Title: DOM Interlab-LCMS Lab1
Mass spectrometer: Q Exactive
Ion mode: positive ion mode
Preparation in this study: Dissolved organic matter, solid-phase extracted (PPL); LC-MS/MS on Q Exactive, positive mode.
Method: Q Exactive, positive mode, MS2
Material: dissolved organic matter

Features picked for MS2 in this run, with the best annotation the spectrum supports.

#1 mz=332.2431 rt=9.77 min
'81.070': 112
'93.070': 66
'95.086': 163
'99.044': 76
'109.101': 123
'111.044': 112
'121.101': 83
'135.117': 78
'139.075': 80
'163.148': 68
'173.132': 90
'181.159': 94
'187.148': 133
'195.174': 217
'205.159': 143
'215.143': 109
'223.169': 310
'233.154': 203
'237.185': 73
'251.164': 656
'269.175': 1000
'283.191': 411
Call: The ion is C17H34NO5+. Confidence 1.00.
Annotated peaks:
81.070: C6H9+
93.070: C7H9+
95.086: C7H11+
99.044: C5H7O2+
109.101: C8H13+
111.044: C6H7O2+
121.101: C9H13+
135.117: C10H15+
139.075: C8H11O2+
163.148: C12H19+
173.132: C13H17+
181.159: C12H21O+
187.148: C14H19+
195.174: C13H23O+
205.159: C14H21O+
215.143: C15H19O+
223.169: C14H23O2+
233.154: C15H21O2+ loss of C2H13NO3
237.185: C15H25O2+ loss of C2H9NO3
251.164: C15H23O3+ loss of C2H11NO2
269.175: C15H25O4+ loss of C2H9NO
283.191: C16H27O4+ loss of CH7NO

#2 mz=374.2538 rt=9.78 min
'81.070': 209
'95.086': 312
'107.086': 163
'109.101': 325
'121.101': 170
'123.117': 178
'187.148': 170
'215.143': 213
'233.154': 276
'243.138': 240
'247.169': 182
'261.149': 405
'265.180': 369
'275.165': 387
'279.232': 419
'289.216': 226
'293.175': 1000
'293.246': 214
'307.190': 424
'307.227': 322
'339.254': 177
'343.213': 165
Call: Likely formula C19H32O6 ([M+NH4]+, ion C19H36NO6+). Confidence 0.99.
Annotated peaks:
81.070: C6H9+
95.086: C7H11+
107.086: C8H11+
109.101: C8H13+
121.101: C9H13+
123.117: C9H15+
187.148: C14H19+
243.138: C16H19O2+
247.169: C16H23O2+
261.149: C16H21O3+
265.180: C16H25O3+
275.165: C17H23O3+ loss of C2H13NO3
279.232: C18H31O2+ loss of CH5NO4
293.175: C17H25O4+ loss of C2H11NO2
307.190: C18H27O4+ loss of CH9NO2

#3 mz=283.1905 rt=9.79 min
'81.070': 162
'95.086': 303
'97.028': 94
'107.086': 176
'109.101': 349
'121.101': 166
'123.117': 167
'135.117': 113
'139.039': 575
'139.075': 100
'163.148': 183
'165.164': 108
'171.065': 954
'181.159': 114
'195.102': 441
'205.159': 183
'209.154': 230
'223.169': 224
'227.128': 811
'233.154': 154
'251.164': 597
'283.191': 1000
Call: Best ion formula, uncertain: C16H27O4+. Confidence 0.87.
Annotated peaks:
81.070: C6H9+
95.086: C7H11+
97.028: C5H5O2+
107.086: C8H11+
109.101: C8H13+
121.101: C9H13+
123.117: C9H15+
135.117: C10H15+
139.039: C7H7O3+
139.075: C8H11O2+
163.148: C12H19+
165.164: C12H21+
171.065: C8H11O4+
181.159: C12H21O+
195.102: C11H15O3+ loss of C5H12O
205.159: C14H21O+ loss of C2H6O3
209.154: C13H21O2+ loss of C3H6O2
223.169: C14H23O2+ loss of C2H4O2
227.128: C12H19O4+ loss of C4H8
233.154: C15H21O2+ loss of CH6O2
251.164: C15H23O3+ loss of CH4O
283.191: precursor

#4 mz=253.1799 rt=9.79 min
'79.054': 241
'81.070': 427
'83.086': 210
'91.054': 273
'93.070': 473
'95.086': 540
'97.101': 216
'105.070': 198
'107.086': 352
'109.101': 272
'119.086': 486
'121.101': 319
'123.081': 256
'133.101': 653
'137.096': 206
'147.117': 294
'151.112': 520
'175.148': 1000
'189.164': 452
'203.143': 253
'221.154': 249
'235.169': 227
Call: The ion is C15H25O3+. Confidence 1.00.
Annotated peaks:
79.054: C6H7+
81.070: C6H9+
83.086: C6H11+
91.054: C7H7+
93.070: C7H9+
95.086: C7H11+
97.101: C7H13+
105.070: C8H9+
107.086: C8H11+
109.101: C8H13+
119.086: C9H11+
121.101: C9H13+
123.081: C8H11O+
133.101: C10H13+
137.096: C9H13O+
147.117: C11H15+
151.112: C10H15O+
175.148: C13H19+ loss of C2H6O3
189.164: C14H21+ loss of CH2O2 + H2O
203.143: C14H19O+ loss of CH6O2
221.154: C14H21O2+ loss of CH4O
235.169: C15H23O2+ loss of H2O

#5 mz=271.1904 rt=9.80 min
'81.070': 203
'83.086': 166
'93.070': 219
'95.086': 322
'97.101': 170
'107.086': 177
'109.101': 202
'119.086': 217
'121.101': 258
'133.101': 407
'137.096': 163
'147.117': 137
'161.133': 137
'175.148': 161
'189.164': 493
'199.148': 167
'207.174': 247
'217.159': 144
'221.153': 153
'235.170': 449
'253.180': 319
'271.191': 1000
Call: The ion is C15H27O4+. Confidence 1.00.
Annotated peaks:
81.070: C6H9+
83.086: C6H11+
93.070: C7H9+
95.086: C7H11+
97.101: C7H13+
107.086: C8H11+
109.101: C8H13+
119.086: C9H11+
121.101: C9H13+
133.101: C10H13+
137.096: C9H13O+
147.117: C11H15+
161.133: C12H17+
175.148: C13H19+ loss of C2H8O4
189.164: C14H21+ loss of CH6O4
199.148: C15H19+ loss of H8O4
207.174: C14H23O+ loss of CH2O2 + H2O
217.159: C15H21O+ loss of 3 H2O
221.153: C14H21O2+ loss of CH6O2
235.170: C15H23O2+ loss of 2 H2O
253.180: C15H25O3+ loss of H2O
271.191: precursor

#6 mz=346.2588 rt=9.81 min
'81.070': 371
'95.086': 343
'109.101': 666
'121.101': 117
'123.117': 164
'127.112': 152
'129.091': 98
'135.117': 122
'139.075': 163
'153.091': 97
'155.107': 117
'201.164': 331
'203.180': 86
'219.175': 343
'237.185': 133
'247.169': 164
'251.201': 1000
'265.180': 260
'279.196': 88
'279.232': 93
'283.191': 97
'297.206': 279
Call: The ion is C18H36NO5+. Confidence 1.00.
Annotated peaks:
81.070: C6H9+
95.086: C7H11+
109.101: C8H13+
121.101: C9H13+
123.117: C9H15+
127.112: C8H15O+
129.091: C7H13O2+
135.117: C10H15+
139.075: C8H11O2+
153.091: C9H13O2+
155.107: C9H15O2+
201.164: C15H21+
203.180: C15H23+
219.175: C15H23O+
237.185: C15H25O2+
247.169: C16H23O2+ loss of C2H13NO3
251.201: C16H27O2+ loss of C2H9NO3
265.180: C16H25O3+ loss of C2H11NO2
279.196: C17H27O3+ loss of CH9NO2
283.191: C16H27O4+ loss of C2H9NO
297.206: C17H29O4+ loss of CH7NO

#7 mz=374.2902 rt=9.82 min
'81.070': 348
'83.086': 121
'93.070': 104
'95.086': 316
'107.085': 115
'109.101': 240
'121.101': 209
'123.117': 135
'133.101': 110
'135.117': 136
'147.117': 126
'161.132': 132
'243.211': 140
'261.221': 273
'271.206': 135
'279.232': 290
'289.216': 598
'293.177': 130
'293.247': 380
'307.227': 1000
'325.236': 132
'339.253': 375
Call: The ion is C20H40NO5+. Confidence 1.00.
Annotated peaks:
81.070: C6H9+
83.086: C6H11+
93.070: C7H9+
95.086: C7H11+
107.085: C8H11+
109.101: C8H13+
121.101: C9H13+
123.117: C9H15+
133.101: C10H13+
135.117: C10H15+
147.117: C11H15+
161.132: C12H17+
243.211: C18H27+
261.221: C18H29O+
271.206: C19H27O+
279.232: C18H31O2+ loss of C2H9NO3
289.216: C19H29O2+ loss of CH11NO3
293.247: C19H33O2+ loss of CH7NO3
307.227: C19H31O3+ loss of CH9NO2
339.253: C20H35O4+ loss of H2O + NH3

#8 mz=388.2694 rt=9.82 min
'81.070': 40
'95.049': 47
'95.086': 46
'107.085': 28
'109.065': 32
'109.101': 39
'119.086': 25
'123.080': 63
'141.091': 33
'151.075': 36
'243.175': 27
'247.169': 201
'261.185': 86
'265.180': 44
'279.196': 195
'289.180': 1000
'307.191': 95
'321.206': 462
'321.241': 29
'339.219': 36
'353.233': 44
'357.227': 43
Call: Likely formula C20H34O6 ([M+NH4]+, ion C20H38NO6+). Confidence 0.99.
Annotated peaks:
81.070: C6H9+
95.049: C6H7O+
95.086: C7H11+
123.080: C8H11O+
261.185: C17H25O2+
279.196: C17H27O3+
289.180: C18H25O3+ loss of C2H13NO3
307.191: C18H27O4+ loss of C2H11NO2
321.206: C19H29O4+ loss of CH9NO2
353.233: C20H33O5+ loss of H2O + NH3
357.227: C19H33O6+ loss of CH5N

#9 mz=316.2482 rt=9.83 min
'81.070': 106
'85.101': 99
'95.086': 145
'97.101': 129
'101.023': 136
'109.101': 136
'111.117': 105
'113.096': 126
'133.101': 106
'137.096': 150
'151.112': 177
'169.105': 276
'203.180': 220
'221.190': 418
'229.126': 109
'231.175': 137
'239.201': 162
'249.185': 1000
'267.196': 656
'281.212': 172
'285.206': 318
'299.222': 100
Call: The ion is C17H34NO4+. Confidence 1.00.
Annotated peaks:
81.070: C6H9+
85.101: C6H13+
95.086: C7H11+
97.101: C7H13+
101.023: C4H5O3+
109.101: C8H13+
111.117: C8H15+
113.096: C7H13O+
133.101: C10H13+
137.096: C9H13O+
151.112: C10H15O+
203.180: C15H23+
221.190: C15H25O+ loss of C2H9NO3
231.175: C16H23O+ loss of CH11NO3
239.201: C15H27O2+ loss of C2H7NO2
249.185: C16H25O2+ loss of CH9NO2
267.196: C16H27O3+ loss of CH7NO
281.212: C17H29O3+ loss of H2O + NH3
285.206: C16H29O4+ loss of CH5N
299.222: C17H31O4+ loss of NH3

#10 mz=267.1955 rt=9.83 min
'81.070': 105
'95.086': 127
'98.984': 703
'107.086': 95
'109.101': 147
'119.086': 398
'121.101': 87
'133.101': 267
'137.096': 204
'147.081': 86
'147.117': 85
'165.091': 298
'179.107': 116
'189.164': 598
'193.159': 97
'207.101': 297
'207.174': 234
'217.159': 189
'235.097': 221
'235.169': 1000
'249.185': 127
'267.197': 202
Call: The ion is C16H27O3+. Confidence 1.00.
Annotated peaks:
81.070: C6H9+
95.086: C7H11+
107.086: C8H11+
109.101: C8H13+
119.086: C9H11+
121.101: C9H13+
133.101: C10H13+
137.096: C9H13O+
147.117: C11H15+
165.091: C10H13O2+
179.107: C11H15O2+ loss of C5H12O
189.164: C14H21+ loss of C2H6O3
193.159: C13H21O+ loss of C3H6O2
207.174: C14H23O+ loss of C2H4O2
217.159: C15H21O+ loss of CH6O2
235.169: C15H23O2+ loss of CH4O
249.185: C16H25O2+ loss of H2O
267.197: precursor

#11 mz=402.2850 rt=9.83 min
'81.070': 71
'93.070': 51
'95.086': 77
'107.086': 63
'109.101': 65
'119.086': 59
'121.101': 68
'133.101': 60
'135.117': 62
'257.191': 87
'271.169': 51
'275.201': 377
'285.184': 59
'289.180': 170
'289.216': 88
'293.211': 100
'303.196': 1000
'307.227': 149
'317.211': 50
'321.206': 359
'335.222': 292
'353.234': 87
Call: Likely formula C21H36O6 ([M+NH4]+, ion C21H40NO6+). Confidence 0.98.
Annotated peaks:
81.070: C6H9+
93.070: C7H9+
95.086: C7H11+
107.086: C8H11+
109.101: C8H13+
119.086: C9H11+
121.101: C9H13+
133.101: C10H13+
135.117: C10H15+
257.191: C18H25O+
271.169: C18H23O2+
275.201: C18H27O2+
289.180: C18H25O3+
289.216: C19H29O2+
293.211: C18H29O3+
303.196: C19H27O3+ loss of C2H13NO3
307.227: C19H31O3+ loss of C2H9NO3
317.211: C20H29O3+ loss of CH11NO3
321.206: C19H29O4+ loss of C2H11NO2
335.222: C20H31O4+ loss of CH9NO2

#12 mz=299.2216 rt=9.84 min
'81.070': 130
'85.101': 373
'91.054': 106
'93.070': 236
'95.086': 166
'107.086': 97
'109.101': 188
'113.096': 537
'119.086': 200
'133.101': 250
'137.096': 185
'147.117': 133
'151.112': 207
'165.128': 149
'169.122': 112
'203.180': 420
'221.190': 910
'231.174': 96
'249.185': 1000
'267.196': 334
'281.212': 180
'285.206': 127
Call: Likely formula C17H30O4 ([M+H]+, ion C17H31O4+). Confidence 0.96.
Annotated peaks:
81.070: C6H9+
85.101: C6H13+
91.054: C7H7+
93.070: C7H9+
95.086: C7H11+
107.086: C8H11+
109.101: C8H13+
113.096: C7H13O+
119.086: C9H11+
133.101: C10H13+
137.096: C9H13O+
147.117: C11H15+
151.112: C10H15O+
165.128: C11H17O+
169.122: C10H17O2+
203.180: C15H23+ loss of C2H8O4
221.190: C15H25O+ loss of C2H6O3
231.174: C16H23O+ loss of CH8O3
249.185: C16H25O2+ loss of CH6O2
267.196: C16H27O3+ loss of CH4O
281.212: C17H29O3+ loss of H2O
285.206: C16H29O4+ loss of CH2

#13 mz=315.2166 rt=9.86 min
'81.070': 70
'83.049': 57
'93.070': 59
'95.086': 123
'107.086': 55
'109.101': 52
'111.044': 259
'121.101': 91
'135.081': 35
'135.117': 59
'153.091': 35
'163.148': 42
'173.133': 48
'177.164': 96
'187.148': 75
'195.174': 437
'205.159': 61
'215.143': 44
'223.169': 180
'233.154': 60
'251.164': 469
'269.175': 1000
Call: Likely formula C17H30O5 ([M+H]+, ion C17H31O5+). Confidence 0.87.
Annotated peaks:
81.070: C6H9+
83.049: C5H7O+
93.070: C7H9+
95.086: C7H11+
107.086: C8H11+
109.101: C8H13+
111.044: C6H7O2+
121.101: C9H13+
135.117: C10H15+
163.148: C12H19+
173.133: C13H17+
177.164: C13H21+
187.148: C14H19+
195.174: C13H23O+
205.159: C14H21O+
215.143: C15H19O+
223.169: C14H23O2+ loss of C3H8O3
233.154: C15H21O2+ loss of C2H10O3
251.164: C15H23O3+ loss of C2H8O2
269.175: C15H25O4+ loss of C2H6O

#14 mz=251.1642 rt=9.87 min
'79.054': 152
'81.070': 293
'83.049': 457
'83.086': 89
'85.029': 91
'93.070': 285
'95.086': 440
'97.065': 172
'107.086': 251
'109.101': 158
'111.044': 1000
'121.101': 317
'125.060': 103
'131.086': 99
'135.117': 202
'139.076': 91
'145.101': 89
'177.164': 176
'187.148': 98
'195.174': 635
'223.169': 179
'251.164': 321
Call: The ion is C15H23O3+. Confidence 1.00. Possibly an in-source product of 13.
Annotated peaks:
79.054: C6H7+
81.070: C6H9+
83.049: C5H7O+
83.086: C6H11+
85.029: C4H5O2+
93.070: C7H9+
95.086: C7H11+
97.065: C6H9O+
107.086: C8H11+
109.101: C8H13+
111.044: C6H7O2+
121.101: C9H13+
125.060: C7H9O2+
131.086: C10H11+
135.117: C10H15+
139.076: C8H11O2+
145.101: C11H13+
177.164: C13H21+ loss of C2H2O3
187.148: C14H19+ loss of CH2O2 + H2O
195.174: C13H23O+ loss of C2O2
223.169: C14H23O2+ loss of CO
251.164: precursor

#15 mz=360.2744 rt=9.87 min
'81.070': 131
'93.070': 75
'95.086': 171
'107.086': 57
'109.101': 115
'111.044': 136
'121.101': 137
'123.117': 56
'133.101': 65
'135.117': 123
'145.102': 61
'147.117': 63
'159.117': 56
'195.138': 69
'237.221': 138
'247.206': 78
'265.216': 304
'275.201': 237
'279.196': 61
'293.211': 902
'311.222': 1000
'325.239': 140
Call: Likely formula C19H34O5 ([M+NH4]+, ion C19H38NO5+). Confidence 0.99.
Annotated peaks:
81.070: C6H9+
93.070: C7H9+
95.086: C7H11+
107.086: C8H11+
109.101: C8H13+
111.044: C6H7O2+
121.101: C9H13+
123.117: C9H15+
133.101: C10H13+
135.117: C10H15+
145.102: C11H13+
147.117: C11H15+
159.117: C12H15+
195.138: C12H19O2+
237.221: C16H29O+
247.206: C17H27O+
265.216: C17H29O2+ loss of C2H9NO3
275.201: C18H27O2+ loss of CH11NO3
279.196: C17H27O3+ loss of C2H11NO2
293.211: C18H29O3+ loss of CH9NO2
311.222: C18H31O4+ loss of CH7NO

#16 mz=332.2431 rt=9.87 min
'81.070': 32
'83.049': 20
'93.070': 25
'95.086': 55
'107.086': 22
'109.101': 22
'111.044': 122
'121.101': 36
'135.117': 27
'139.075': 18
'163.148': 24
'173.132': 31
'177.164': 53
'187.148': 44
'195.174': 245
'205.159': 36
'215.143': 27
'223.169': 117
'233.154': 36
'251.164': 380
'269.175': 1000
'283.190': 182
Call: The ion is C17H34NO5+. Confidence 1.00.
Annotated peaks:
95.086: C7H11+
111.044: C6H7O2+
177.164: C13H21+
187.148: C14H19+
195.174: C13H23O+
223.169: C14H23O2+
251.164: C15H23O3+ loss of C2H11NO2
269.175: C15H25O4+ loss of C2H9NO
283.190: C16H27O4+ loss of CH7NO

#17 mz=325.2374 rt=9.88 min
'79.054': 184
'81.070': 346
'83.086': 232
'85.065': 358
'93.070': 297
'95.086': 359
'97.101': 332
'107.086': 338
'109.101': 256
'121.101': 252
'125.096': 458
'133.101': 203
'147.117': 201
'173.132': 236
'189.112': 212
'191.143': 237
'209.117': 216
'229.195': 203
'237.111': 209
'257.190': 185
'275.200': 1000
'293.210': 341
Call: The ion is C19H33O4+. Confidence 1.00.
Annotated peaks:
79.054: C6H7+
81.070: C6H9+
83.086: C6H11+
85.065: C5H9O+
93.070: C7H9+
95.086: C7H11+
97.101: C7H13+
107.086: C8H11+
109.101: C8H13+
121.101: C9H13+
125.096: C8H13O+
133.101: C10H13+
147.117: C11H15+
173.132: C13H17+
189.112: C9H17O4+
191.143: C13H19O+
209.117: C12H17O3+
229.195: C17H25+ loss of C2H8O4
257.190: C18H25O+ loss of CH8O3
275.200: C18H27O2+ loss of CH6O2

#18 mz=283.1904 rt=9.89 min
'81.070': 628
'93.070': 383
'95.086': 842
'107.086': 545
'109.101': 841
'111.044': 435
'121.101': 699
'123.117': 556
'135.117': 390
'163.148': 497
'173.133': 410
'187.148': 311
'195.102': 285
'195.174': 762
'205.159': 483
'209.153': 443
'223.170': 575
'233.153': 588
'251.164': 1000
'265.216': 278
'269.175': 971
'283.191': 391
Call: The ion is C16H27O4+. Confidence 0.99.
Annotated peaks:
81.070: C6H9+
93.070: C7H9+
95.086: C7H11+
107.086: C8H11+
109.101: C8H13+
111.044: C6H7O2+
121.101: C9H13+
123.117: C9H15+
135.117: C10H15+
163.148: C12H19+
173.133: C13H17+
187.148: C14H19+ loss of C2H8O4
195.102: C11H15O3+ loss of C5H12O
195.174: C13H23O+ loss of C3H4O3
205.159: C14H21O+ loss of C2H6O3
209.153: C13H21O2+ loss of C3H6O2
223.170: C14H23O2+ loss of C2H4O2
233.153: C15H21O2+ loss of CH6O2
251.164: C15H23O3+ loss of CH4O
269.175: C15H25O4+ loss of CH2
283.191: precursor

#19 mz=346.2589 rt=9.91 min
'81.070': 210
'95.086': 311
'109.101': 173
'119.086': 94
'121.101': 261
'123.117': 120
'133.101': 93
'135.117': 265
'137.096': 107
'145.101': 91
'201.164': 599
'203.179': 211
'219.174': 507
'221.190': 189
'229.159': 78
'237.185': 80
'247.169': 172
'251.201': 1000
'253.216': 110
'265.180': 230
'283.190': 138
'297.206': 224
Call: The ion is C18H36NO5+. Confidence 1.00.
Annotated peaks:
81.070: C6H9+
95.086: C7H11+
109.101: C8H13+
119.086: C9H11+
121.101: C9H13+
123.117: C9H15+
133.101: C10H13+
135.117: C10H15+
137.096: C9H13O+
145.101: C11H13+
201.164: C15H21+
203.179: C15H23+
219.174: C15H23O+
221.190: C15H25O+
229.159: C16H21O+
237.185: C15H25O2+
247.169: C16H23O2+ loss of C2H13NO3
251.201: C16H27O2+ loss of C2H9NO3
253.216: C16H29O2+ loss of C2H7NO3
265.180: C16H25O3+ loss of C2H11NO2
283.190: C16H27O4+ loss of C2H9NO
297.206: C17H29O4+ loss of CH7NO

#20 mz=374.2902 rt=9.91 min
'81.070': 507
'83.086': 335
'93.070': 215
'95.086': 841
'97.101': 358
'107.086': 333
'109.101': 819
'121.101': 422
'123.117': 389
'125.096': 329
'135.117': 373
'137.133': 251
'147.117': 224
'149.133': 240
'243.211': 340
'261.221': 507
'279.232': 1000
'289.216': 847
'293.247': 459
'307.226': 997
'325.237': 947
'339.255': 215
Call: Likely formula C20H36O5 ([M+NH4]+, ion C20H40NO5+). Confidence 0.97.
Annotated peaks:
81.070: C6H9+
83.086: C6H11+
93.070: C7H9+
95.086: C7H11+
97.101: C7H13+
107.086: C8H11+
109.101: C8H13+
121.101: C9H13+
123.117: C9H15+
125.096: C8H13O+
135.117: C10H15+
137.133: C10H17+
147.117: C11H15+
149.133: C11H17+
243.211: C18H27+
261.221: C18H29O+
279.232: C18H31O2+ loss of C2H9NO3
289.216: C19H29O2+ loss of CH11NO3
307.226: C19H31O3+ loss of CH9NO2
325.237: C19H33O4+ loss of CH7NO

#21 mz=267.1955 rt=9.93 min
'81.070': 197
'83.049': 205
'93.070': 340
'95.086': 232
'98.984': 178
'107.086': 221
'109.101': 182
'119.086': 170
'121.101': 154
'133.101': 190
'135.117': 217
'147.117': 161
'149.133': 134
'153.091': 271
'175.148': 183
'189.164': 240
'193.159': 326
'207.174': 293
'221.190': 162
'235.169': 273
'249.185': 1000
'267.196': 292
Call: The ion is C16H27O3+. Possibly formed in the source. Confidence 1.00.
Annotated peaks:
81.070: C6H9+
83.049: C5H7O+
93.070: C7H9+
95.086: C7H11+
107.086: C8H11+
109.101: C8H13+
119.086: C9H11+
121.101: C9H13+
133.101: C10H13+
135.117: C10H15+
147.117: C11H15+
149.133: C11H17+
153.091: C9H13O2+
175.148: C13H19+ loss of C3H8O3
189.164: C14H21+ loss of C2H6O3
193.159: C13H21O+ loss of C3H6O2
207.174: C14H23O+ loss of C2H4O2
221.190: C15H25O+ loss of CH2O2
235.169: C15H23O2+ loss of CH4O
249.185: C16H25O2+ loss of H2O
267.196: precursor

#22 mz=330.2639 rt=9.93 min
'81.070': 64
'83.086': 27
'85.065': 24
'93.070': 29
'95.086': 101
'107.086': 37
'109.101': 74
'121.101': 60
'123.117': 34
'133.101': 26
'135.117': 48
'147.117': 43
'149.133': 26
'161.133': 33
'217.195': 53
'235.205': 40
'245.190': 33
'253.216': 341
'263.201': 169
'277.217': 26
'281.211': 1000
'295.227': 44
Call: Likely formula C18H32O4 ([M+NH4]+, ion C18H36NO4+). Confidence 0.99.
Annotated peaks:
81.070: C6H9+
95.086: C7H11+
109.101: C8H13+
121.101: C9H13+
135.117: C10H15+
147.117: C11H15+
217.195: C16H25+
235.205: C16H27O+ loss of C2H9NO3
253.216: C16H29O2+ loss of C2H7NO2
263.201: C17H27O2+ loss of CH9NO2
281.211: C17H29O3+ loss of CH7NO
295.227: C18H31O3+ loss of H2O + NH3

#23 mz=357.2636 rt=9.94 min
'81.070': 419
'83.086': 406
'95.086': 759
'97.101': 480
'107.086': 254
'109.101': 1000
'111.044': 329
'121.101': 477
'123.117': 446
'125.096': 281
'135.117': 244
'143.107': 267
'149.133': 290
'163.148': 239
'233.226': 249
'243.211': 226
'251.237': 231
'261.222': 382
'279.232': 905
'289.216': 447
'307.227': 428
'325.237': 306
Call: Likely formula C20H36O5 ([M+H]+, ion C20H37O5+). Confidence 0.94.
Annotated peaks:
81.070: C6H9+
83.086: C6H11+
95.086: C7H11+
97.101: C7H13+
107.086: C8H11+
109.101: C8H13+
111.044: C6H7O2+
121.101: C9H13+
123.117: C9H15+
125.096: C8H13O+
135.117: C10H15+
143.107: C8H15O2+
149.133: C11H17+
163.148: C12H19+
233.226: C17H29+
243.211: C18H27+
251.237: C17H31O+
261.222: C18H29O+ loss of C2H8O4
279.232: C18H31O2+ loss of C2H6O3
289.216: C19H29O2+ loss of CH8O3
307.227: C19H31O3+ loss of CH6O2
325.237: C19H33O4+ loss of CH4O

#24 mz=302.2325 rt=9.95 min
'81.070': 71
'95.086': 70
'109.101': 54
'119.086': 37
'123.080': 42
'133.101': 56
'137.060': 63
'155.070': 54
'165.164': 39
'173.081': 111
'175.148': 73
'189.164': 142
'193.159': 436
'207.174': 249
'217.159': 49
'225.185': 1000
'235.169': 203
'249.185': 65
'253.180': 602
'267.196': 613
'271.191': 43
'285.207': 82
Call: The ion is C16H32NO4+. Confidence 1.00.
Annotated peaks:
81.070: C6H9+
95.086: C7H11+
109.101: C8H13+
123.080: C8H11O+
133.101: C10H13+
137.060: C8H9O2+
155.070: C8H11O3+
173.081: C8H13O4+
175.148: C13H19+
189.164: C14H21+
193.159: C13H21O+
207.174: C14H23O+ loss of C2H9NO3
217.159: C15H21O+ loss of CH11NO3
225.185: C14H25O2+ loss of C2H7NO2
235.169: C15H23O2+ loss of CH9NO2
249.185: C16H25O2+ loss of 2 H2O + NH3
253.180: C15H25O3+ loss of CH7NO
267.196: C16H27O3+ loss of H2O + NH3
271.191: C15H27O4+ loss of CH5N
285.207: C16H29O4+ loss of NH3

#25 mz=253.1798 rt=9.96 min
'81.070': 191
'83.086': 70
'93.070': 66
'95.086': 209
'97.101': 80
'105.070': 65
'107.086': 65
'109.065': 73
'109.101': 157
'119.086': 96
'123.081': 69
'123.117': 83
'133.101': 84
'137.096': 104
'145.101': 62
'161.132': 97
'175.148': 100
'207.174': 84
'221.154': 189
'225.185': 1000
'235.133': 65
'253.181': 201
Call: The ion is C15H25O3+. Confidence 1.00. Co-elutes with 24, which gives this ion as a fragment: possibly formed in the source.
Annotated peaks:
81.070: C6H9+
83.086: C6H11+
93.070: C7H9+
95.086: C7H11+
97.101: C7H13+
105.070: C8H9+
107.086: C8H11+
109.065: C7H9O+
109.101: C8H13+
119.086: C9H11+
123.081: C8H11O+
123.117: C9H15+
133.101: C10H13+
137.096: C9H13O+
161.132: C12H17+ loss of C3H8O3
175.148: C13H19+ loss of C2H6O3
207.174: C14H23O+ loss of CH2O2
221.154: C14H21O2+ loss of CH4O
225.185: C14H25O2+ loss of CO
253.181: precursor
